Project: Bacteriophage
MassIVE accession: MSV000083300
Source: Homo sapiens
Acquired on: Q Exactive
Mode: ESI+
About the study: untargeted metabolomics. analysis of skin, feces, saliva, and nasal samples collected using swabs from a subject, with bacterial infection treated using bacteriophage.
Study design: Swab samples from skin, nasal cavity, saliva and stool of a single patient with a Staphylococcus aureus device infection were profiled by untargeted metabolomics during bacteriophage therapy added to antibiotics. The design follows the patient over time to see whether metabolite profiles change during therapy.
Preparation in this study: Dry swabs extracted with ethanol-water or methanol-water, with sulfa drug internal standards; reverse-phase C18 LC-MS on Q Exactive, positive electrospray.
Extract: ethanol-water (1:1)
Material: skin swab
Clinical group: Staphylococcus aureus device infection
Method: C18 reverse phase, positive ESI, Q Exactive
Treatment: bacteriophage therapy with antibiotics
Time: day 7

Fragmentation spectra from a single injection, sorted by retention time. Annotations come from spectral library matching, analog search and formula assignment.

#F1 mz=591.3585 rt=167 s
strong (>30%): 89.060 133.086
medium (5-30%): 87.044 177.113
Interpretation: C26H54O14, seen as [M+H]+. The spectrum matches HO-PEG13-OH, OCCOCCOCCOCCOCCOCCOCCOCCOCCOCCOCCOCCOCCO (MSI level 2).
Peak assignments: 177.113 C8H17O4+ from *CCOCCOCCOCCO | 133.086 C6H13O3+ from *CCOCCOCCO | 89.060 C4H9O2+ from *CCOCCO | 87.044 C4H7O2+

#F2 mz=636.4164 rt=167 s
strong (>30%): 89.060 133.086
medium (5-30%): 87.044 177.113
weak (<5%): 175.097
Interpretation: Likely formula C28H58O14 ([M+NH4]+, ion C28H62NO14+). Class: Organooxygen compounds. (p = 0.92).
Candidates for C28H58O14 [M+NH4]+, with the chance of each: CCOCCOCCOCCOCCOCCOCCOCCOCCOCCOCCOCCOCCOCCO (19%) | OCCOCCOCCOCCOCCOCCOCCCCOCCOCCOCCOCCOCCOCCO (in silico) (13%) | none of these (68%)
Peak assignments: 177.113 C8H17O4+ | 175.097 C8H15O4+ | 133.086 C6H13O3+ | 89.060 C4H9O2+ | 87.044 C4H7O2+

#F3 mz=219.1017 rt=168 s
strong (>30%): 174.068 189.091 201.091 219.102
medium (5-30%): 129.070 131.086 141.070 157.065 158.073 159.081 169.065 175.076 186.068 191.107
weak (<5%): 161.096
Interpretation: Ion formula C13H15O3+; adduct and structure open. (p = 1.00).
Peak assignments: 219.102 precursor | 201.091 C13H13O2+ (H2O lost) | 191.107 C12H15O2+ (CO lost) | 189.091 C12H13O2+ (CH2O lost) | 186.068 C12H10O2+• | 175.076 C11H11O2+ (C2H4O lost) | 174.068 C11H10O2+• | 169.065 C12H9O+ (CH6O2 lost) | 161.096 C11H13O+ (C2H2O2 lost) | 159.081 C11H11O+ (C2H4O2 lost) | 157.065 C11H9O+ (C2H6O2 lost) | 141.070 C11H9+ (C2H6O3 lost) | 131.086 C10H11+ (C3H4O3 lost) | 129.070 C10H9+ (C3H6O3 lost)

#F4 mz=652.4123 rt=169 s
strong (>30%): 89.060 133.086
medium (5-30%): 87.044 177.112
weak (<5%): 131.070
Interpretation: Formula C28H58O15, ion [M+NH4]+. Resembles HO-PEG14-OH (OCCOCCOCCOCCOCCOCCOCCOCCOCCOCCOCCOCCOCCOCCO) but not peak for peak; possibly an isomer.
Peak assignments: 177.112 C8H17O4+ | 133.086 C6H13O3+ | 131.070 C6H11O3+ | 89.060 C4H9O2+ | 87.044 C4H7O2+

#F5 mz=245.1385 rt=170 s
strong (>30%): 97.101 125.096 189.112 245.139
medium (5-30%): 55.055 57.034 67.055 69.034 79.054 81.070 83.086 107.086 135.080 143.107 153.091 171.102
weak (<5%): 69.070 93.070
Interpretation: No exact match. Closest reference: Diethyl 2-methyl-3-oxosuccinate, CCOC(=O)C(=O)C(C)C(=O)OCC ([M+H]+ 203.0914), shifted by +42.0470 (+C3H6). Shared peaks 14, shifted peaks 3. Ion C12H21O5+, neutral C12H20O5. The link is tentative.
Peak assignments: 245.139 precursor | 189.112 C9H17O4+ (C3H4O lost) | 171.102 C9H15O3+ (C3H6O2 lost) | 153.091 C9H13O2+ (C3H8O3 lost) | 135.080 C9H11O+ (C3H10O4 lost) | 125.096 C8H13O+ (C4H8O4 lost) | 107.086 C8H11+ (C4H10O5 lost) | 97.101 C7H13+ (C5H8O5 lost) | 93.070 C7H9+ (C5H12O5 lost) | 83.086 C6H11+ (C6H10O5 lost) | 81.070 C6H9+ (C6H12O5 lost) | 79.054 C6H7+ (C6H14O5 lost) | 69.070 C5H9+ (C7H12O5 lost) | 69.034 C4H5O+ (C8H16O4 lost) | 67.055 C5H7+ (C7H14O5 lost) | 57.034 C3H5O+ (C9H16O4 lost) | 55.055 C4H7+ (C8H14O5 lost)

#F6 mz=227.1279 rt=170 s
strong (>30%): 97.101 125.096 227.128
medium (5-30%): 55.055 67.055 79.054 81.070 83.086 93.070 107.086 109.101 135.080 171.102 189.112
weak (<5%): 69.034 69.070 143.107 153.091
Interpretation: Ion formula C12H19O4+; adduct and structure open. May be an in-source fragment. (p = 1.00).
Peak assignments: 227.128 precursor | 189.112 C9H17O4+ (C3H2 lost) | 171.102 C9H15O3+ (C3H4O lost) | 153.091 C9H13O2+ (C3H6O2 lost) | 143.107 C8H15O2+ (C4H4O2 lost) | 135.080 C9H11O+ (C3H8O3 lost) | 125.096 C8H13O+ (C4H6O3 lost) | 109.101 C8H13+ (C4H6O4 lost) | 107.086 C8H11+ (C4H8O4 lost) | 97.101 C7H13+ (C5H6O4 lost) | 93.070 C7H9+ (C5H10O4 lost) | 83.086 C6H11+ (C6H8O4 lost) | 81.070 C6H9+ (C6H10O4 lost) | 79.054 C6H7+ (C6H12O4 lost) | 69.070 C5H9+ (C7H10O4 lost) | 69.034 C4H5O+ (C8H14O3 lost) | 67.055 C5H7+ (C7H12O4 lost) | 55.055 C4H7+ (C8H12O4 lost)

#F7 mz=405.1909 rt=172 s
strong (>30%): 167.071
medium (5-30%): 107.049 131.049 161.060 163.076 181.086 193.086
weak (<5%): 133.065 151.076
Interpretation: Ion formula C22H29O7+; adduct and structure open. (p = 1.00).
Peak assignments: 193.086 C11H13O3+ | 181.086 C10H13O3+ | 167.071 C9H11O3+ | 163.076 C10H11O2+ | 161.060 C10H9O2+ | 151.076 C9H11O2+ | 133.065 C9H9O+ | 131.049 C9H7O+ | 107.049 C7H7O+

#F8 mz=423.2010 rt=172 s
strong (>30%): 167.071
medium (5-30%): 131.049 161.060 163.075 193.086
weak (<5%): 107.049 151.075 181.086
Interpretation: Ion formula C22H31O8+; adduct and structure open. (p = 1.00).
Peak assignments: 193.086 C11H13O3+ | 181.086 C10H13O3+ | 167.071 C9H11O3+ | 163.075 C10H11O2+ | 161.060 C10H9O2+ | 151.075 C9H11O2+ | 131.049 C9H7O+ | 107.049 C7H7O+

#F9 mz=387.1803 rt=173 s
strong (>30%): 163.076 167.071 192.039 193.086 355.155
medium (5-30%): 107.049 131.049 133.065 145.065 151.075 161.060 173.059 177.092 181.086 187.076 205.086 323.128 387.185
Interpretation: Ion formula C22H27O6+; adduct and structure open. (p = 0.95).
Peak assignments: 387.185 precursor | 355.155 C21H23O5+ (CH4O lost) | 323.128 C20H19O4+ (C2H8O2 lost) | 205.086 C12H13O3+ (C10H14O3 lost) | 193.086 C11H13O3+ (C11H14O3 lost) | 187.076 C12H11O2+ | 181.086 C10H13O3+ | 177.092 C11H13O2+ | 173.059 C11H9O2+ | 167.071 C9H11O3+ | 163.076 C10H11O2+ | 161.060 C10H9O2+ | 151.075 C9H11O2+ | 145.065 C10H9O+ | 133.065 C9H9O+ | 131.049 C9H7O+ | 107.049 C7H7O+

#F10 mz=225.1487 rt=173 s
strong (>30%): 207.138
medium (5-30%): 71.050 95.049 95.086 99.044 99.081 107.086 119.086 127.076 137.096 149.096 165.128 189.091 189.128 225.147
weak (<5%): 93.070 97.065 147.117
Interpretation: Likely formula C13H20O3 ([M+H]+, ion C13H21O3+). (p = 0.92).
Peak assignments: 225.147 precursor | 207.138 C13H19O2+ (H2O lost) | 189.128 C13H17O+ (2 H2O lost) | 165.128 C11H17O+ (C2H4O2 lost) | 149.096 C10H13O+ (C3H8O2 lost) | 147.117 C11H15+ (C2H6O3 lost) | 137.096 C9H13O+ (C4H8O2 lost) | 127.076 C7H11O2+ (C6H10O lost) | 119.086 C9H11+ (C4H10O3 lost) | 107.086 C8H11+ (C5H10O3 lost) | 99.081 C6H11O+ (C7H10O2 lost) | 99.044 C5H7O2+ (C8H14O lost) | 97.065 C6H9O+ (C7H12O2 lost) | 95.086 C7H11+ (C6H10O3 lost) | 95.049 C6H7O+ (C7H14O2 lost) | 93.070 C7H9+ (C6H12O3 lost) | 71.050 C4H7O+ (C9H14O2 lost)

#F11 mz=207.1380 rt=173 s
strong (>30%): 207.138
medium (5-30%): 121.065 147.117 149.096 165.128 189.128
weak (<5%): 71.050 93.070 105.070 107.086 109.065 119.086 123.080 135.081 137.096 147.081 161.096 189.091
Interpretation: Ion formula C13H19O2+; adduct and structure open. (p = 1.00).
Peak assignments: 207.138 precursor | 189.128 C13H17O+ (H2O lost) | 165.128 C11H17O+ (C2H2O lost) | 161.096 C11H13O+ (C2H6O lost) | 149.096 C10H13O+ (C3H6O lost) | 147.117 C11H15+ (C2H4O2 lost) | 147.081 C10H11O+ (C3H8O lost) | 137.096 C9H13O+ (C4H6O lost) | 135.081 C9H11O+ (C4H8O lost) | 123.080 C8H11O+ (C5H8O lost) | 121.065 C8H9O+ (C5H10O lost) | 119.086 C9H11+ (C4H8O2 lost) | 109.065 C7H9O+ (C6H10O lost) | 107.086 C8H11+ (C5H8O2 lost) | 105.070 C8H9+ (C5H10O2 lost) | 93.070 C7H9+ (C6H10O2 lost) | 71.050 C4H7O+ (C9H12O lost)

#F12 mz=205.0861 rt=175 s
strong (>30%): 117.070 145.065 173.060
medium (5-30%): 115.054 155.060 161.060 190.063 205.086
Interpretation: Ion formula C12H13O3+; adduct and structure open. Class: Naphthalenes. (p = 1.00).
Peak assignments: 205.086 precursor | 173.060 C11H9O2+ (CH4O lost) | 161.060 C10H9O2+ (C2H4O lost) | 145.065 C10H9O+ (C2H4O2 lost) | 117.070 C9H9+ (C3H4O3 lost) | 115.054 C9H7+ (C3H6O3 lost)

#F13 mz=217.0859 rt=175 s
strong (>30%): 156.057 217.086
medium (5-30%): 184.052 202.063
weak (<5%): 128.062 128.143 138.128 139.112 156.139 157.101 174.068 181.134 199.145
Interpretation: Ion formula C13H13O3+; adduct and structure open. (p = 1.00).
Candidates for C13H12O3 [M+H]+, with the chance of each: COc1ccc2ccccc(=O)c2c1OC (in silico) (14%) | none of these (86%)
Peak assignments: 217.086 precursor | 202.063 C12H10O3+• | 184.052 C12H8O2+• | 156.057 C11H8O+•

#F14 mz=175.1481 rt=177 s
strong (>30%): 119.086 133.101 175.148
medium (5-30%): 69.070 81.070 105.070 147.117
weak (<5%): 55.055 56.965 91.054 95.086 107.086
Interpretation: Ion formula C13H19+; adduct and structure open. (p = 1.00).
Peak assignments: 175.148 precursor | 147.117 C11H15+ (C2H4 lost) | 133.101 C10H13+ (C3H6 lost) | 119.086 C9H11+ (C4H8 lost) | 107.086 C8H11+ (C5H8 lost) | 105.070 C8H9+ (C5H10 lost) | 95.086 C7H11+ (C6H8 lost) | 91.054 C7H7+ (C6H12 lost) | 81.070 C6H9+ (C7H10 lost) | 69.070 C5H9+ (C8H10 lost) | 55.055 C4H7+ (C9H12 lost)

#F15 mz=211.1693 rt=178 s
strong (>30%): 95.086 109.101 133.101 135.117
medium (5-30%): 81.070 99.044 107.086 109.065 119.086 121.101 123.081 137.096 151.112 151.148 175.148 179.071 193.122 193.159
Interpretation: Likely formula C13H22O2 ([M+H]+, ion C13H23O2+). (p = 0.82).
Peak assignments: 193.159 C13H21O+ (H2O lost) | 175.148 C13H19+ (2 H2O lost) | 151.148 C11H19+ (C2H4O2 lost) | 151.112 C10H15O+ (C3H8O lost) | 137.096 C9H13O+ (C4H10O lost) | 135.117 C10H15+ (C3H8O2 lost) | 133.101 C10H13+ (C3H10O2 lost) | 123.081 C8H11O+ (C5H12O lost) | 121.101 C9H13+ (C4H10O2 lost) | 109.101 C8H13+ (C5H10O2 lost) | 109.065 C7H9O+ (C6H14O lost) | 107.086 C8H11+ (C5H12O2 lost) | 99.044 C5H7O2+ (C8H16 lost) | 95.086 C7H11+ (C6H12O2 lost) | 81.070 C6H9+ (C7H14O2 lost)

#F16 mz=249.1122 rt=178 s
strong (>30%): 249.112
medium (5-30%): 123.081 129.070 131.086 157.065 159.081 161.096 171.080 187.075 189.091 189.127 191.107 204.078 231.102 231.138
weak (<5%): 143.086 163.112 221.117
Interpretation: Ion formula C14H17O4+; adduct and structure open. (p = 1.00).
Peak assignments: 249.112 precursor | 231.102 C14H15O3+ (H2O lost) | 221.117 C13H17O3+ (CO lost) | 204.078 C12H12O3+• | 191.107 C12H15O2+ (C2H2O2 lost) | 189.091 C12H13O2+ (C2H4O2 lost) | 187.075 C12H11O2+ (C2H6O2 lost) | 171.080 C12H11O+ (C2H6O3 lost) | 163.112 C11H15O+ (C3H2O3 lost) | 161.096 C11H13O+ (C3H4O3 lost) | 159.081 C11H11O+ (C3H6O3 lost) | 157.065 C11H9O+ (C3H8O3 lost) | 143.086 C11H11+ (C3H6O4 lost) | 131.086 C10H11+ (C4H6O4 lost) | 129.070 C10H9+ (C4H8O4 lost) | 123.081 C8H11O+ (C6H6O3 lost)

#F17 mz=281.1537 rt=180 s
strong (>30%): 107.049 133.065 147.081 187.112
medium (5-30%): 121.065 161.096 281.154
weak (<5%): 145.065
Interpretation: Ion formula C19H21O2+; adduct and structure open. (p = 0.98).
Peak assignments: 281.154 precursor | 187.112 C13H15O+ (C6H6O lost) | 161.096 C11H13O+ (C8H8O lost) | 147.081 C10H11O+ (C9H10O lost) | 145.065 C10H9O+ (C9H12O lost) | 133.065 C9H9O+ (C10H12O lost) | 121.065 C8H9O+ (C11H12O lost) | 107.049 C7H7O+ (C12H14O lost)

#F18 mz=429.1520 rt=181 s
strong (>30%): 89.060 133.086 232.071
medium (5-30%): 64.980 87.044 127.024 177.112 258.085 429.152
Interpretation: Likely formula C21H26O8 ([M+Na]+, ion C21H26NaO8+). (p = 0.94).
Candidates for C21H26O8 [M+Na]+, with the chance of each: COc1cc(C(O)C(CO)Oc2c(OC)cc(C=CCO)cc2OC)ccc1O (45%) | COc1cc(C(O)C(C)Oc2c(OC)cc(C=CCO)cc2OC)cc(O)c1O (in silico) (3%) | none of these (52%)
Peak assignments: 429.152 precursor | 232.071 C11H13NaO4+• | 177.112 C8H17O4+ | 133.086 C6H13O3+ | 127.024 C2H7O6+ | 89.060 C4H9O2+ | 87.044 C4H7O2+

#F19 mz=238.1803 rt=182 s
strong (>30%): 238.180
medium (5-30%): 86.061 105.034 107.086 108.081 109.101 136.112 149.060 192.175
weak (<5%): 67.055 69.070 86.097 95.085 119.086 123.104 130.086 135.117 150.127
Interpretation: Best ion formula, uncertain: C14H24NO2+. (p = 0.89).
Peak assignments: 238.180 precursor | 192.175 C13H22N+ (CH2O2 lost) | 150.127 C10H16N+ (C4H8O2 lost) | 136.112 C9H14N+ (C5H10O2 lost) | 135.117 C10H15+ (C4H9NO2 lost) | 130.086 C6H12NO2+ (C8H12 lost) | 119.086 C9H11+ (C5H13NO2 lost) | 109.101 C8H13+ (C6H11NO2 lost) | 108.081 C7H10N+ (C7H14O2 lost) | 107.086 C8H11+ (C6H13NO2 lost) | 105.034 C7H5O+ (C7H19NO lost) | 95.085 C7H11+ (C7H13NO2 lost) | 86.097 C5H12N+ (C9H12O2 lost) | 86.061 C4H8NO+ (C10H16O lost) | 69.070 C5H9+ (C9H15NO2 lost) | 67.055 C5H7+ (C9H17NO2 lost)

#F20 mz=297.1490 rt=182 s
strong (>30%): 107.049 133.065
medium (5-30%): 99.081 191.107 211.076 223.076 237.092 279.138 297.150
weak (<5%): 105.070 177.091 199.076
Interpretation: Ion formula C19H21O3+; adduct and structure open. (p = 1.00).
Peak assignments: 297.150 precursor | 279.138 C19H19O2+ (H2O lost) | 237.092 C16H13O2+ (C3H8O lost) | 223.076 C15H11O2+ (C4H10O lost) | 211.076 C14H11O2+ (C5H10O lost) | 199.076 C13H11O2+ (C6H10O lost) | 191.107 C12H15O2+ (C7H6O lost) | 177.091 C11H13O2+ (C8H8O lost) | 133.065 C9H9O+ (C10H12O2 lost) | 107.049 C7H7O+ (C12H14O2 lost) | 105.070 C8H9+ (C11H12O3 lost) | 99.081 C6H11O+ (C13H10O2 lost)

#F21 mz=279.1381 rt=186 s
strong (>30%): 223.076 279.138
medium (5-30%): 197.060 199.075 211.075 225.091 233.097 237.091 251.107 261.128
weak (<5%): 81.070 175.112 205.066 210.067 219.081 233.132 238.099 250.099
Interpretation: Ion formula C19H19O2+; adduct and structure open. (p = 1.00).
Peak assignments: 279.138 precursor | 261.128 C19H17O+ (H2O lost) | 251.107 C17H15O2+ (C2H4 lost) | 250.099 C17H14O2+• | 238.099 C16H14O2+• | 237.091 C16H13O2+ (C3H6 lost) | 233.132 C18H17+ (CH2O2 lost) | 233.097 C17H13O+ (C2H6O lost) | 225.091 C15H13O2+ (C4H6 lost) | 223.076 C15H11O2+ (C4H8 lost) | 219.081 C16H11O+ (C3H8O lost) | 211.075 C14H11O2+ (C5H8 lost) | 205.066 C15H9O+ (C4H10O lost) | 199.075 C13H11O2+ (C6H8 lost) | 197.060 C13H9O2+ (C6H10 lost) | 175.112 C12H15O+ (C7H4O lost) | 81.070 C6H9+ (C13H10O2 lost)

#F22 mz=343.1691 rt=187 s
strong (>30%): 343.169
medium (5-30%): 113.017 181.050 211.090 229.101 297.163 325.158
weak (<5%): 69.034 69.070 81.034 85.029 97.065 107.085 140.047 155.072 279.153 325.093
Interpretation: Best ion formula, uncertain: C16H27N2O4S+. (p = 0.61).
Peak assignments: 343.169 precursor | 325.158 C16H25N2O3S+ (H2O lost) | 297.163 C15H25N2O2S+ (CH2O2 lost) | 279.153 C15H23N2OS+ (CH2O2 + H2O lost) | 229.101 C10H17N2O2S+ (C6H10O2 lost) | 211.090 C10H15N2OS+ (C6H12O3 lost) | 181.050 C9H9O4+ (C7H18N2S lost) | 113.017 C4H5N2S+ | 107.085 C8H11+ | 97.065 C6H9O+ | 85.029 C4H5O2+ | 81.034 C5H5O+ | 69.070 C5H9+ | 69.034 C4H5O+

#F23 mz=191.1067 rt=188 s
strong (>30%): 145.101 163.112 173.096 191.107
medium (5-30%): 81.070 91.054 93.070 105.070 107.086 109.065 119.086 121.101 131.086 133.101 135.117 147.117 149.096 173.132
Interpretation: Ion formula C12H15O2+; adduct and structure open. (p = 1.00).
Peak assignments: 191.107 precursor | 173.096 C12H13O+ (H2O lost) | 163.112 C11H15O+ (CO lost) | 149.096 C10H13O+ (C2H2O lost) | 147.117 C11H15+ (CO2 lost) | 145.101 C11H13+ (CH2O2 lost) | 135.117 C10H15+ (C2O2 lost) | 133.101 C10H13+ (C2H2O2 lost) | 131.086 C10H11+ (C2H4O2 lost) | 121.101 C9H13+ (C3H2O2 lost) | 119.086 C9H11+ (C3H4O2 lost) | 109.065 C7H9O+ (C5H6O lost) | 107.086 C8H11+ (C4H4O2 lost) | 105.070 C8H9+ (C4H6O2 lost) | 93.070 C7H9+ (C5H6O2 lost) | 91.054 C7H7+ (C5H8O2 lost) | 81.070 C6H9+ (C6H6O2 lost)

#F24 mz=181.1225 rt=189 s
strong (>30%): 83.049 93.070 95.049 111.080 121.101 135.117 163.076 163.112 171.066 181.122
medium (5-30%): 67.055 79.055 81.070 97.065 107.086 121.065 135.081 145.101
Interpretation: Ion formula C11H17O2+; adduct and structure open. (p = 1.00).
Peak assignments: 181.122 precursor | 163.112 C11H15O+ (H2O lost) | 145.101 C11H13+ (2 H2O lost) | 135.117 C10H15+ (CH2O2 lost) | 135.081 C9H11O+ (C2H6O lost) | 121.101 C9H13+ (C2H4O2 lost) | 121.065 C8H9O+ (C3H8O lost) | 111.080 C7H11O+ (C4H6O lost) | 107.086 C8H11+ (C3H6O2 lost) | 97.065 C6H9O+ (C5H8O lost) | 95.049 C6H7O+ (C5H10O lost) | 93.070 C7H9+ (C4H8O2 lost) | 83.049 C5H7O+ (C6H10O lost) | 81.070 C6H9+ (C5H8O2 lost) | 79.055 C6H7+ (C5H10O2 lost) | 67.055 C5H7+ (C6H10O2 lost)

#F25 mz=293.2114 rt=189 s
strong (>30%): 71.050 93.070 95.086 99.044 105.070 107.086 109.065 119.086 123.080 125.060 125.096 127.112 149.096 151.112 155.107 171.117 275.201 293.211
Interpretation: Ion formula C18H29O3+; adduct and structure open. (p = 1.00).
Peak assignments: 293.211 precursor | 275.201 C18H27O2+ (H2O lost) | 155.107 C9H15O2+ (C9H14O lost) | 151.112 C10H15O+ (C8H14O2 lost) | 149.096 C10H13O+ (C8H16O2 lost) | 127.112 C8H15O+ (C10H14O2 lost) | 125.096 C8H13O+ (C10H16O2 lost) | 125.060 C7H9O2+ (C11H20O lost) | 123.080 C8H11O+ (C10H18O2 lost) | 119.086 C9H11+ (C9H18O3 lost) | 109.065 C7H9O+ (C11H20O2 lost) | 107.086 C8H11+ (C10H18O3 lost) | 105.070 C8H9+ (C10H20O3 lost) | 99.044 C5H7O2+ (C13H22O lost) | 95.086 C7H11+ (C11H18O3 lost) | 93.070 C7H9+ | 71.050 C4H7O+

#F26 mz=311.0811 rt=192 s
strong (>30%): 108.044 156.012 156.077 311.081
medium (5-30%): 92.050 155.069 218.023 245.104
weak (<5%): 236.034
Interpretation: Neutral formula C12H14N4O4S ([M+H]+); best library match Sulfadimethoxine, SMILES O(C)c1cc(NS(=O)(=O)c2ccc(N)cc2)nc(OC)n1. The spectrum does not separate it from Sulfadoxine (COc1ncnc(NS(=O)(=O)c2ccc(N)cc2)c1OC).
Peak assignments: 311.081 precursor | 245.104 C12H13N4O2+ (H2O2S lost) | 218.023 C6H8N3O4S+ (C6H7N lost) | 156.077 C6H10N3O2+ (C6H5NO2S lost) | 156.012 C6H6NO2S+ (C6H9N3O2 lost) | 108.044 C6H6NO+ | 92.050 C6H6N+

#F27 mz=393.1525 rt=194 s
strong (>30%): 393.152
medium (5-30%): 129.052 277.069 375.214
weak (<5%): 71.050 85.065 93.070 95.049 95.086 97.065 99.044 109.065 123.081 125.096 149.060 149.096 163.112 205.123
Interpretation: Likely formula C18H26O8 ([M+Na]+, ion C18H26NaO8+). (p = 0.91).
Candidates for C18H26O8 [M+Na]+, with the chance of each: CCOCCOCCOC(=O)c1ccccc1C(=O)OCCOCCO (in silico) (18%) | none of these (82%)
Peak assignments: 393.152 precursor | 277.069 C12H14NaO6+ (C6H12O2 lost) | 205.123 C13H17O2+ (C5H9NaO6 lost) | 163.112 C11H15O+ | 149.096 C10H13O+ | 149.060 C9H9O2+ | 129.052 C4H10NaO3+ | 125.096 C8H13O+ | 123.081 C8H11O+ | 109.065 C7H9O+ | 99.044 C5H7O2+ | 97.065 C6H9O+ | 95.086 C7H11+ | 95.049 C6H7O+ | 93.070 C7H9+ | 85.065 C5H9O+ | 71.050 C4H7O+

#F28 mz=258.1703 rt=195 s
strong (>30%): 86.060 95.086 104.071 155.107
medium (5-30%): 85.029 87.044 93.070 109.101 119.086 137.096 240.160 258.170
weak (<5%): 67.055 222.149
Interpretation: Likely formula C13H23NO4 ([M+H]+, ion C13H24NO4+). (p = 0.89).
Peak assignments: 258.170 precursor | 240.160 C13H22NO3+ (H2O lost) | 222.149 C13H20NO2+ (2 H2O lost) | 155.107 C9H15O2+ (C4H9NO2 lost) | 137.096 C9H13O+ (C4H11NO3 lost) | 119.086 C9H11+ (C4H13NO4 lost) | 109.101 C8H13+ (C5H11NO4 lost) | 104.071 C4H10NO2+ (C9H14O2 lost) | 95.086 C7H11+ (C6H13NO4 lost) | 93.070 C7H9+ (C6H15NO4 lost) | 87.044 C4H7O2+ (C9H17NO2 lost) | 86.060 C4H8NO+ (C9H16O3 lost) | 85.029 C4H5O2+ (C9H19NO2 lost) | 67.055 C5H7+ (C8H17NO4 lost)

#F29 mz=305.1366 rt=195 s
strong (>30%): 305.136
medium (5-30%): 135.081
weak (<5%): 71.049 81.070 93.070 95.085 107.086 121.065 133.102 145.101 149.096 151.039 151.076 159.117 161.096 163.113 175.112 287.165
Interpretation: Likely formula C15H22O5 ([M+Na]+, ion C15H22NaO5+). (p = 0.94).
Candidates for C15H22O5 [M+Na]+, with the chance of each: artemisinin, CC1CCC2C(C)C(=O)OC3OC4(C)CCC1C32OO4 (8%) | Scirpentriol, CC1=CC2OC3C(O)C(O)C(C)(C2(CO)CC1)C31CO1 (3%) | CC(C=CC1(O)C2(C)COC1(C)CC(O)C2)=CC(=O)O (3%) | none of these (86%)
Peak assignments: 305.136 precursor | 175.112 C12H15O+ (C3H7NaO4 lost) | 163.113 C11H15O+ (C4H7NaO4 lost) | 161.096 C11H13O+ (C4H9NaO4 lost) | 159.117 C12H15+ (C3H7NaO5 lost) | 151.076 C9H11O2+ (C6H11NaO3 lost) | 151.039 C8H7O3+ (C7H15NaO2 lost) | 149.096 C10H13O+ (C5H9NaO4 lost) | 145.101 C11H13+ (C4H9NaO5 lost) | 135.081 C9H11O+ (C6H11NaO4 lost) | 133.102 C10H13+ (C5H9NaO5 lost) | 121.065 C8H9O+ (C7H13NaO4 lost) | 107.086 C8H11+ (C7H11NaO5 lost) | 95.085 C7H11+ | 93.070 C7H9+ | 81.070 C6H9+ | 71.049 C4H7O+
